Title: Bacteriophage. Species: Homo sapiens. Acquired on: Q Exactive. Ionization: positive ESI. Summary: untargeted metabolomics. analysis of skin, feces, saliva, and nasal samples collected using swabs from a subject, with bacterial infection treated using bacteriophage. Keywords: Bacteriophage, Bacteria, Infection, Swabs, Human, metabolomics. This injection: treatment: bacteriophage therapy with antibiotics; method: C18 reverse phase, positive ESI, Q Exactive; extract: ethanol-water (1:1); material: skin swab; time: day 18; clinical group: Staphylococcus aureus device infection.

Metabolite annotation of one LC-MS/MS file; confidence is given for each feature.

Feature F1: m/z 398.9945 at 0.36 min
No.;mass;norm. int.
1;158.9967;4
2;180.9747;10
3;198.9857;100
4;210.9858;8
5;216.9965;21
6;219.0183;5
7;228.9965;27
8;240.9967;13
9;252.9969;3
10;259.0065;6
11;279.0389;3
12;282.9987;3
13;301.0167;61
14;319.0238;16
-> No confident match or formula.

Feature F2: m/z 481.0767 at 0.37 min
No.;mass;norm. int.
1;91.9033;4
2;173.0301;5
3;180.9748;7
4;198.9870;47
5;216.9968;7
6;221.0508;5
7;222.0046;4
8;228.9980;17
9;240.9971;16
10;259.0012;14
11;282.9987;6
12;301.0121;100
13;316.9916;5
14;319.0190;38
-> No confident match or formula.

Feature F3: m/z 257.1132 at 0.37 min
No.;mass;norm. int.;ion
1;69.0339;13;C4H5O+
2;70.0657;5;C4H8N+
3;104.1072;7;C5H14NO+
4;121.0398;18;C6H5N2O+
5;139.0504;71;C6H7N2O2+
6;172.9526;13;
7;190.9636;6;
8;207.0766;8;C10H11N2O3+ (CH6O2 lost)
9;214.9624;7;
10;225.0875;66;C10H13N2O4+ (CH4O lost)
11;238.9819;9;
12;239.0677;5;
13;239.1026;18;C11H15N2O4+ (H2O lost)
14;257.1136;100;precursor
-> Best ion formula, uncertain: C11H17N2O5+.

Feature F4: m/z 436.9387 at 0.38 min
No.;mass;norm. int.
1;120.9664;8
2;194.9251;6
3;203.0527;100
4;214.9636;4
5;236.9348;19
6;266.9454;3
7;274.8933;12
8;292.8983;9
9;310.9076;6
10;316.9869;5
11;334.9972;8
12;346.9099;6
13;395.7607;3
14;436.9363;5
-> No annotation.

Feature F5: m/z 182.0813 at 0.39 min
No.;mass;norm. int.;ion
1;87.0443;14;
2;91.0544;6;C7H7+ (C2H5NO3 lost)
3;95.0492;2;C6H7O+ (C3H5NO2 lost)
4;96.0445;15;
5;119.0493;21;C8H7O+ (CH5NO2 lost)
6;123.0442;37;C7H7O2+ (C2H5NO lost)
7;131.0190;3;
8;136.0759;100;C8H10NO+ (CH2O2 lost)
9;147.0442;20;C9H7O2+ (H2O + NH3 lost)
10;154.0351;5;
11;164.0707;3;
12;165.0549;43;C9H9O3+ (NH3 lost)
13;182.0813;22;precursor
-> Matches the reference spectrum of Tyrosine. Formula C9H11NO3, ion [M+H]+, structure NC(Cc1ccc(O)cc1)C(=O)O.

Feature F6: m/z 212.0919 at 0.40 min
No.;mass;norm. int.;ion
1;86.0967;4;
2;87.0443;70;C4H7O2+
3;108.0444;2;
4;125.0000;5;
5;126.0551;100;C6H8NO2+ (C4H6O2 lost)
6;166.0861;3;
7;194.0447;3;
8;194.0811;7;C10H12NO3+ (H2O lost)
9;212.0915;73;precursor
-> C10H14NO4+; most likely C10H13NO4 as [M+H]+. No structure assigned.
Structure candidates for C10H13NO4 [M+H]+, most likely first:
  4-(3-hydroxy-2-methyl-4-oxo-1-pyridinyl)butanoic acid, Cc1c(O)c(=O)ccn1CCCC(=O)O (12%)
  4-[5-hydroxy-2-(hydroxymethyl)pyridin-1-ium-1-yl]butanoate, O=C([O-])CCC[n+]1cc(O)ccc1CO (4%)
  not listed (84%)

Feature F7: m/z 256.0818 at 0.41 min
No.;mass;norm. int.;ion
1;57.0341;2;
2;70.0654;3;
3;85.0286;41;C4H5O2+
4;87.0443;6;C4H7O2+
5;97.0286;4;
6;124.0395;10;C6H6NO2+
7;126.0552;100;C6H8NO2+
8;131.0341;6;C5H7O4+
9;155.0812;2;
10;170.0451;13;C7H8NO4+ (C4H6O2 lost)
11;172.9524;3;
12;238.0717;6;C11H12NO5+ (H2O lost)
13;238.1072;3;
14;256.0817;78;precursor
-> Composition C11H14NO6+; not identified further.
Structure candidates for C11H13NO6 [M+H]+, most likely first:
  2-(3-hydroxy-2-methyl-4-oxo-1-pyridinyl)pentanedioic acid, Cc1c(O)c(=O)ccn1C(CCC(=O)O)C(=O)O (13%)
  not listed (87%)

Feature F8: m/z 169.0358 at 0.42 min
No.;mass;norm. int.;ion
1;55.0296;1;
2;56.9653;2;
3;70.0404;1;
4;83.0493;1;
5;98.0351;3;C3H4N3O+ (C2HNO2 lost)
6;99.0191;1;C3H3N2O2+ (C2H2N2O lost)
7;109.0285;1;
8;123.0442;1;
9;126.0300;15;C4H4N3O2+ (HNCO lost)
10;141.0408;23;C4H5N4O2+ (CO lost)
11;144.0405;1;
12;151.0390;1;
13;152.0093;7;
14;169.0359;100;precursor
-> C5H4N4O3, seen as [M+H]+. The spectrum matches Uric acid, [nH]1c(=O)[nH]c2[nH]c(=O)[nH]c(=O)c12 (MSI level 2). (Organoheterocyclic compounds > Imidazopyrimidines)
